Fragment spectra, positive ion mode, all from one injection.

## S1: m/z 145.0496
99.044 100 (C5H7O2+)
100.112 42
71.050 28 (C4H7O+)
127.039 25 (C6H7O3+)
145.050 19 (C6H9O4+ (precursor))
81.034 11 (C5H5O+)
85.029 10 (C4H5O2+)
84.960 8
98.060 8
122.019 5
100.047 5
57.034 4 (C3H5O+)
72.081 4
101.116 4
84.045 4
69.034 4
53.039 3
126.055 3
Ion formula C6H9O4+; adduct and structure open. Confidence 1.00. It comes off at 0.0 min.

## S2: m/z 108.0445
108.044 100 (C6H6NO+ (precursor))
80.050 64 (C5H6N+)
81.034 33 (C5H5O+)
53.039 23 (C4H5+)
82.065 10
96.044 8
87.004 7
67.055 6
68.014 5 (C3H2NO+)
55.018 4 (C3H3O+)
105.003 4
86.993 3
100.024 3
68.050 3
81.070 2
86.007 2
67.935 1
79.055 1
Ion formula C6H6NO+; adduct and structure open. Confidence 0.99. It comes off at 0.1 min.
Ranked candidates: 3-amino-4-hydroxycyclohexa-2,5-dien-1-one, NC1=CC(=O)C=CC1O as [M+H-H2O]+ (18%); Pyridine-3-carbaldehyde, O=Cc1cccnc1 as [M+H]+ (5%); none of these (77%)

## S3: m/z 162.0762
134.081 100 (C5H12NO3+)
144.066 63 (C6H10NO3+)
162.076 52 (C6H12NO4+ (precursor))
117.055 50 (C5H9O3+)
85.029 48 (C4H5O2+)
116.071 45 (C5H10NO2+)
74.060 39 (C3H8NO+)
96.044 35 (C5H6NO+)
69.034 33 (C4H5O+)
99.044 32 (C5H7O2+)
60.045 26 (C2H6NO+)
73.029 24 (C3H5O2+)
61.029 21 (C2H5O2+)
98.060 20 (C5H8NO+)
97.028 20 (C5H5O2+)
126.055 20 (C6H8NO2+)
57.034 17 (C3H5O+)
91.039 14 (C3H7O3+)
Ion formula C6H12NO4+; adduct and structure open. Confidence 1.00. It comes off at 0.1 min.

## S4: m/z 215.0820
81.034 100 (C5H5O+)
80.050 65 (C5H6N+)
215.082 63 (C12H11N2O2+ (precursor))
175.087 13
188.071 12 (C11H10NO2+)
155.070 11
94.065 9 (C6H8N+)
95.086 8
189.102 8
137.071 7
186.079 7
187.087 7 (C11H11N2O+)
111.044 6 (C6H7O2+)
159.092 6 (C10H11N2+)
160.076 5 (C10H10NO+)
80.948 5
72.081 5
108.045 5 (C6H6NO+)
Ion formula C12H11N2O2+; adduct and structure open. Confidence 0.98. It comes off at 0.1 min.

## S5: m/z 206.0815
81.034 100 (C5H5O+)
206.081 62 (C11H12NO3+ (precursor))
188.071 25 (C11H10NO2+)
80.050 21 (C5H6N+)
190.086 16
187.087 15
189.102 14
108.044 14 (C6H6NO+)
160.076 13 (C10H10NO+)
178.086 12 (C10H12NO2+)
138.055 11 (C7H8NO2+)
110.060 11 (C6H8NO+)
162.091 10 (C10H12NO+)
132.081 9 (C9H10N+)
111.044 9 (C6H7O2+)
162.055 8 (C9H8NO2+)
164.071 8 (C9H10NO2+)
134.096 8 (C9H12N+)
Ion formula C11H12NO3+; adduct and structure open. Confidence 1.00. It comes off at 0.1 min.

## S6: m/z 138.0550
138.055 100 (C7H8NO2+ (precursor))
82.065 75 (C5H8N+)
111.968 71
110.060 52 (C6H8NO+)
121.076 40
83.049 38 (C5H7O+)
95.049 37 (C6H7O+)
67.055 34 (C5H7+)
122.060 27
94.065 23 (C6H8N+)
70.942 21
109.076 20
74.097 16
80.050 14 (C5H6N+)
96.044 14 (C5H6NO+)
81.070 13
81.034 13 (C5H5O+)
120.044 12 (C7H6NO+)
Ion formula C7H8NO2+; adduct and structure open. Confidence 0.99. It comes off at 0.1 min.

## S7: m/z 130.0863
130.086 100 (C6H12NO2+ (precursor))
84.081 55 (C5H10N+)
84.045 44 (C4H6NO+)
107.951 41
112.076 39 (C6H10NO+)
83.049 38 (C5H7O+)
97.008 34
88.953 33
89.940 29
67.055 29 (C5H7+)
71.930 22
57.034 20 (C3H5O+)
125.961 20
55.055 18 (C4H7+)
102.091 17 (C5H12NO+)
95.049 16 (C6H7O+)
88.076 16 (C4H10NO+)
113.060 14 (C6H9O2+)
Ion formula C6H12NO2+; adduct and structure open. Confidence 1.00. It comes off at 0.1 min.
Ranked candidates: Nipecotic acid, O=C(O)C1CCCNC1 as [M+H]+ (21%); Afegostat, OCC1CNCC(O)C1O as [M+H-H2O]+ (10%); 2-aminocyclopentanecarboxylic acid, NC1CCCC1C(=O)O as [M+H]+ (5%); none of these (64%)

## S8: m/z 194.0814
135.044 100 (C8H7O2+)
194.081 93 (C10H12NO3+ (precursor))
176.071 47 (C10H10NO2+)
58.066 45 (C3H8N+)
98.060 44 (C5H8NO+)
134.060 40 (C8H8NO+)
89.060 35 (C4H9O2+)
149.060 32 (C9H9O2+)
80.050 31 (C5H6N+)
148.076 30 (C9H10NO+)
81.034 30 (C5H5O+)
149.071 28
177.102 26
149.962 25
153.027 22
150.092 22 (C9H12NO+)
142.979 21
177.066 21
Ion formula C10H12NO3+; adduct and structure open. Confidence 0.99. It comes off at 0.1 min.

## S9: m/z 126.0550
126.055 100 (C6H8NO2+ (precursor))
108.044 84 (C6H6NO+)
84.960 25
109.029 16 (C6H5O2+)
80.050 11 (C5H6N+)
81.034 10 (C5H5O+)
109.048 6
107.060 3
102.970 2
98.060 2
Ion formula C6H8NO2+; adduct and structure open. Likely class: Phenols. Confidence 1.00. It comes off at 0.1 min.

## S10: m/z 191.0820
191.082 100 (C10H11N2O2+ (precursor))
96.045 22 (C5H6NO+)
164.071 20 (C9H10NO2+)
81.034 16 (C5H5O+)
108.044 16 (C6H6NO+)
122.060 16 (C7H8NO+)
111.044 16 (C6H7O2+)
173.071 15 (C10H9N2O+)
109.101 13
173.081 11
174.055 10 (C10H8NO2+)
88.076 9
133.065 8 (C9H9O+)
97.029 8 (C5H5O2+)
84.045 8 (C4H6NO+)
80.050 8 (C5H6N+)
175.087 8
148.076 7 (C9H10NO+)
Ion formula C10H11N2O2+; adduct and structure open. Confidence 0.97. It comes off at 0.2 min.

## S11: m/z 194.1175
194.118 100 (C11H16NO2+ (precursor))
135.044 49 (C8H7O2+)
176.071 21
89.060 17
81.034 15 (C5H5O+)
98.060 14 (C5H8NO+)
58.066 13 (C3H8N+)
148.076 12 (C9H10NO+)
80.050 11 (C5H6N+)
149.060 10 (C9H9O2+)
134.060 9 (C8H8NO+)
120.081 8 (C8H10N+)
150.091 8 (C9H12NO+)
177.103 8
126.055 8 (C6H8NO2+)
108.045 7 (C6H6NO+)
110.060 7 (C6H8NO+)
83.930 7
Ion formula C11H16NO2+; adduct and structure open. Confidence 0.99. It comes off at 0.2 min.
Ranked candidates: (3-carboxyphenyl)methyl-trimethylazanium, C[N+](C)(C)Cc1cccc(C(=O)O)c1 as [M]+ (21%); (4-carboxyphenyl)methyl-trimethylazanium, C[N+](C)(C)Cc1ccc(C(=O)O)cc1 as [M]+ (15%); 1,3-Benzodioxolylbutanamine, CCC(N)Cc1ccc2c(c1)OCO2 as [M+H]+ (8%); C[N+](C)(C)Cc1ccc2c(c1)OCO2 as [M]+ (in silico) (3%); none of these (53%)

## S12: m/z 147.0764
84.045 100 (C4H6NO+)
130.050 68 (C5H8NO3+)
102.055 15 (C4H8NO2+)
101.071 4 (C4H9N2O+)
131.053 4
85.048 4
147.076 4 (C5H11N2O3+ (precursor))
Glutamine, C5H10N2O3, [M+H]+, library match (level 2). SMILES N=C(O)CCC(N)C(=O)O. (Organic acids and derivatives > Carboxylic acids and derivatives). It comes off at 0.3 min.

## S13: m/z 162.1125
162.113 100 (C7H16NO3+ (precursor))
85.029 38 (C4H5O2+)
61.029 28 (C2H5O2+)
103.039 26 (C4H7O3+)
60.081 20 (C3H10N+)
73.029 12 (C3H5O2+)
91.039 12 (C3H7O3+)
97.029 8
102.091 7 (C5H12NO+)
69.034 6 (C4H5O+)
57.034 3 (C3H5O+)
127.039 3
99.044 2 (C5H7O2+)
81.034 2 (C5H5O+)
109.029 2
145.050 1
117.055 1
84.045 1
Ion formula C7H16NO3+; adduct and structure open. Confidence 1.00. It comes off at 0.3 min.

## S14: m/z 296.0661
104.107 100 (C5H14NO+ choline)
236.993 26 (C5H11KO6P+ from *CCOP(=O)([O-])OCC(O)CO)
296.066 26 (C8H20KNO6P+ (precursor))
86.097 14 (C5H12N+)
105.110 5
C8H20NO6P, seen as [M+K]+; assigned to Glycero-3-phosphocholine, C[N+](C)(C)CCOP(=O)([O-])OCC(O)CO. Likely class: Glycerophospholipids. Confidence 0.95. It comes off at 0.3 min.
Ranked candidates for C8H20NO6P [M+K]+: Glycero-3-phosphocholine, C[N+](C)(C)CCOP(=O)([O-])OCC(O)CO (95%); none of these (5%)

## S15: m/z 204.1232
85.029 100 (C4H5O2+ acylcarnitine marker)
204.123 36 (C9H18NO4+ (precursor))
60.081 17 (C3H10N+ protonated trimethylamine)
145.050 13 (C6H9O4+ from *CC(CC(=O)O)OC(C)=O)
138.055 6
97.028 6
86.032 4
126.055 4
144.102 4 (C7H14NO2+)
84.045 3
144.066 2
Acetylcarnitine, C9H18NO4, [M]+, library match (level 2). SMILES CC(=O)OC(CC(=O)O)C[N+](C)(C)C Stereochemistry is not determined. Belongs to Lipids and lipid-like molecules / Fatty Acyls. It comes off at 0.3 min.

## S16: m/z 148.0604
84.045 100 (C4H6NO+)
130.050 51 (C5H8NO3+)
102.055 20 (C4H8NO2+)
85.048 6
131.053 5
148.060 4 (C5H10NO4+ (precursor))
56.050 3 (C3H6N+)
101.071 3
[M+H]+, C5H9NO4, NC(CCC(=O)O)C(=O)O, glutamic acid [level 2]. Belongs to Carboxylic acids and derivatives. It comes off at 0.3 min.

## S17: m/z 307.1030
85.029 100 (C4H5O2+)
97.029 84 (C5H5O2+)
91.039 73 (C3H7O3+)
61.029 51 (C2H5O2+)
127.039 47 (C6H7O3+)
145.050 43 (C6H9O4+)
73.029 21 (C3H5O2+)
75.044 19
69.034 14 (C4H5O+)
99.044 14 (C5H7O2+)
163.060 11 (C6H11O5+)
164.082 9
81.034 8 (C5H5O+)
109.029 8 (C6H5O2+)
57.034 7 (C3H5O+)
129.055 6
83.049 6
71.049 6 (C4H7O+)
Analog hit: Melibiose | OCC1OC(OCC2OC(O)C(O)C(O)C2O)C(O)C(O)C1O | [M+H-H2O]+ | delta -18.0106 | -H2O. That gives C12H19O9+. Treat the relationship as a lead only. It comes off at 0.3 min.

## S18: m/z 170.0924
170.093 100 (C7H12N3O2+ (precursor))
109.076 61 (C6H9N2+)
96.068 44
126.103 28 (C6H12N3+)
100.112 27
124.087 23 (C6H10N3+)
97.076 14 (C5H9N2+)
123.055 14
125.071 10 (C6H9N2O+)
153.066 6 (C7H9N2O2+)
126.055 6
111.044 5
110.079 5
151.087 5
127.039 4
152.071 4
95.060 3 (C5H7N2+)
83.061 3 (C4H7N2+)
Tentative: 3-methylhistidine (C7H11N3O2, [M+H]+), Cn1cncc1CC(N)C(=O)O, or a close isomer. Alternative with the same formula: 1-Methyl-L-histidine (Cn1cnc(CC(N)C(=O)O)c1). Compound class: Organic acids and derivatives / Carboxylic acids and derivatives. It comes off at 0.4 min.

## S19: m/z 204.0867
85.029 100 (C4H5O2+)
60.081 18 (C3H10N+)
145.050 15 (C6H9O4+)
84.045 12 (C4H6NO+)
126.055 10 (C6H8NO2+)
138.055 10 (C7H8NO2+)
81.034 6 (C5H5O+)
86.032 5
97.029 4 (C5H5O2+)
204.087 4 (C8H14NO5+ (precursor))
146.982 4
144.066 3
144.102 3
187.087 3
80.050 2
96.044 2
129.139 2
Ion formula C8H14NO5+; adduct and structure open. Confidence 0.99. It comes off at 0.4 min.

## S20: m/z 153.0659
153.066 100 (C7H9N2O2+ (precursor))
108.044 36 (C6H6NO+)
126.055 25 (C6H8NO2+)
125.071 12 (C6H9N2O+)
80.050 7 (C5H6N+)
136.076 6
107.060 5 (C6H7N2+)
81.034 5 (C5H5O+)
108.081 3
110.060 3 (C6H8NO+)
59.073 3
109.028 2 (C6H5O2+)
68.050 2 (C4H6N+)
58.066 2
135.092 2
135.055 2 (C7H7N2O+)
130.017 2
136.039 2 (C7H6NO2+)
Ion C7H9N2O2+, likely [M+H]+ of C7H8N2O2; structure open. Confidence 0.85. It comes off at 0.4 min.

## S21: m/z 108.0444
108.044 100 (C6H6NO+ (precursor))
80.050 66 (C5H6N+)
81.034 51 (C5H5O+)
53.039 29 (C4H5+)
82.065 10
96.045 8
55.018 6 (C3H3O+)
68.013 5 (C3H2NO+)
87.004 4
68.050 4
67.055 3
105.003 2
100.024 2
86.993 2
81.070 2
54.042 2
86.006 1
Ion formula C6H6NO+; adduct and structure open. Confidence 0.99. It comes off at 0.4 min.
Ranked candidates: 3-amino-4-hydroxycyclohexa-2,5-dien-1-one, NC1=CC(=O)C=CC1O as [M+H-H2O]+ (18%); Pyridine-3-carbaldehyde, O=Cc1cccnc1 as [M+H]+ (5%); none of these (77%)

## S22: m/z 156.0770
110.071 100 (C5H8N3+)
125.003 23
106.992 23
156.077 23 (C6H10N3O2+ (precursor))
97.008 10
97.065 10
111.044 8
67.055 7 (C5H7+)
112.076 7
111.075 6
128.070 6
95.060 6 (C5H7N2+)
138.055 5
114.055 5 (C5H8NO2+)
95.049 5
111.080 5
84.081 4 (C5H10N+)
139.075 4
Ion C6H10N3O2+, likely [M+H]+ of C6H9N3O2; structure open. Confidence 0.91. It comes off at 0.4 min.

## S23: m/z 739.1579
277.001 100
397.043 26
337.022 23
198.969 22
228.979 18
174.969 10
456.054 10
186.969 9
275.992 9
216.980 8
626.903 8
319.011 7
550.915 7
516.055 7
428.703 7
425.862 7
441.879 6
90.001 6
Unknown. It comes off at 0.4 min.

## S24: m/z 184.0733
184.073 100 (C5H15NO4P+ (precursor))
86.097 58 (C5H12N+)
125.000 37 (C2H6O4P+)
113.964 16
60.081 12 (C3H10N+)
149.071 7
167.082 4
87.100 3
131.974 3
141.959 3
84.960 3
121.076 3
137.071 2
114.956 2
126.055 2
159.969 2
117.980 2
98.984 2
Ion formula C5H15NO4P+; adduct and structure open. Confidence 1.00. It comes off at 0.5 min.

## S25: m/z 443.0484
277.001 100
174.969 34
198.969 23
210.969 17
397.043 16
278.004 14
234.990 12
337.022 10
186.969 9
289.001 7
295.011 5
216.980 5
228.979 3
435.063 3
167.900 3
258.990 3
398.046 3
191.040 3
No confident match or formula. It comes off at 0.5 min.

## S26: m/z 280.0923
221.019 100 (C5H11NaO6P+ from *CCOP(=O)([O-])OCC(O)CO)
104.107 78 (C5H14NO+ choline)
280.092 41 (C8H20NNaO6P+ (precursor))
149.023 18
86.097 17 (C5H12N+)
222.022 6
105.110 5
85.029 3
57.070 3
97.029 3
81.034 3
127.039 3
120.081 3
91.039 2
150.027 2
C8H20NO6P, seen as [M+Na]+; assigned to Glycero-3-phosphocholine, C[N+](C)(C)CCOP(=O)([O-])OCC(O)CO. Likely class: Glycerophospholipids. Confidence 0.95. It comes off at 0.5 min.
Ranked candidates for C8H20NO6P [M+Na]+: Glycero-3-phosphocholine, C[N+](C)(C)CCOP(=O)([O-])OCC(O)CO (95%); none of these (5%)

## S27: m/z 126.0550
126.055 100 (C6H8NO2+ (precursor))
108.044 71 (C6H6NO+)
84.960 18
109.028 14 (C6H5O2+)
81.034 10 (C5H5O+)
80.050 9 (C5H6N+)
109.048 5
107.060 2
97.028 2
69.034 2
98.060 2
102.970 2
Ion C6H8NO2+, likely [M+H]+ of C6H7NO2; structure open. Likely class: Phenols. Confidence 0.96. It comes off at 0.5 min.
Ranked candidates for C6H7NO2 [M+H]+: 4-aminobenzene-1,3-diol, Nc1ccc(O)cc1O (11%); 4-Aminocatechol, Nc1ccc(O)c(O)c1 (11%); 3-aminobenzene-1,2-diol, Nc1cccc(O)c1O (7%); 2-aminobenzene-1,3-diol, Nc1c(O)cccc1O (5%); aminohydroquinone, Nc1cc(O)ccc1O (4%); none of these (62%)

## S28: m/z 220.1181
90.055 100 (C3H8NO2+)
220.118 34 (C9H18NO5+ (precursor))
202.107 31 (C9H16NO4+)
184.097 23 (C9H14NO3+)
116.034 16 (C4H6NO3+ from *C(=O)NCCC(=O)O)
124.076 12 (C7H10NO+)
72.045 9 (C3H6NO+)
85.065 8 (C5H9O+)
98.024 7 (C4H4NO2+)
103.075 7 (C5H11O2+ from *C(O)C(C)(C)CO)
142.086 7 (C7H12NO2+)
95.049 4 (C6H7O+)
91.058 4
69.070 4 (C5H9+)
203.111 3
57.070 3 (C4H9+)
174.113 3 (C8H16NO3+)
67.055 3 (C5H7+)
[M+H]+ of pantothenic acid (C9H17NO5); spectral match. CC(C)(CO)C(O)C(=O)NCCC(=O)O Isomers are not excluded. Class: Organic oxygen compounds > Organooxygen compounds. It comes off at 0.5 min.

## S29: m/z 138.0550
138.055 100 (C7H8NO2+ (precursor))
82.065 84 (C5H8N+)
110.060 74 (C6H8NO+)
111.968 66
121.076 58
95.049 52 (C6H7O+)
67.055 49 (C5H7+)
83.049 47 (C5H7O+)
94.065 39 (C6H8N+)
122.060 31
109.076 24
70.942 21
81.034 21 (C5H5O+)
96.044 20 (C5H6NO+)
74.097 17
112.039 16 (C5H6NO2+)
97.065 14
65.039 14 (C5H5+)
Ion formula C7H8NO2+; adduct and structure open. Confidence 0.99. It comes off at 0.6 min.

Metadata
Species: Homo sapiens
Mass spectrometer: Q Exactive
Run details: material: human milk
Keywords: Human milk, Breastmilk
